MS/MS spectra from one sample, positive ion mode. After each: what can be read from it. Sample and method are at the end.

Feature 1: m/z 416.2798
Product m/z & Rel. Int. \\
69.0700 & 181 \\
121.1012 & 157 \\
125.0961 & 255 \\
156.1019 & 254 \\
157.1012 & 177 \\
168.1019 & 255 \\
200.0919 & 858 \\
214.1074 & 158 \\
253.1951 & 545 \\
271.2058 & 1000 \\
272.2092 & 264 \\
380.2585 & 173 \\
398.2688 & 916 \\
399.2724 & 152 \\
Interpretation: Ion C25H38NO4+, likely [M+H]+ of C25H37NO4; structure open. Retention time: 8.4 min.
Candidates for C25H37NO4 [M+H]+, with the chance of each: CC1CC(C)C2C(C=CC(C3(C)OC3C)C2C(=O)C2=C(O)C(C(C)C)N(C)C2=O)C1 (0.35); other (0.65)

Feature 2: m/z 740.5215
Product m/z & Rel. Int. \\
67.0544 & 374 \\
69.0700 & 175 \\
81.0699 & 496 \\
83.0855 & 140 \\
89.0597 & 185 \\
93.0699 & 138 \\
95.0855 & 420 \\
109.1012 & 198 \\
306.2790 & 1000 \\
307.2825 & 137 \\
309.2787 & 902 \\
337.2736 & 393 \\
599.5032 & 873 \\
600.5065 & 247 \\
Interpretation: Fragments are those of a phosphatidylethanolamine. Mass fits PE 36:4, C41H74NO8P, as [M+H]+. Retention time: 8.4 min.

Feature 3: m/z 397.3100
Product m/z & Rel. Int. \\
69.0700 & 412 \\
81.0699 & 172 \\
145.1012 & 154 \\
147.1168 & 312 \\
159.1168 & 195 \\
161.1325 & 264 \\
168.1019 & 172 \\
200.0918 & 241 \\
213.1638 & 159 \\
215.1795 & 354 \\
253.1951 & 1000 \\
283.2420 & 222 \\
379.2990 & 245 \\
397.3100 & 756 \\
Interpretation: Ion formula C27H41O2+; adduct and structure open. Retention time: 8.4 min.

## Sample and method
Mass spectrometer: Q Exactive
Preparation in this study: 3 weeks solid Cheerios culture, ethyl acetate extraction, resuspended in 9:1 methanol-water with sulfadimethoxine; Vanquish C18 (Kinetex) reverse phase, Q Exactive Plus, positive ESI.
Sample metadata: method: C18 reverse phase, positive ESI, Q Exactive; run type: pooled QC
Project: Chemical and Genetic Fungal Diversity
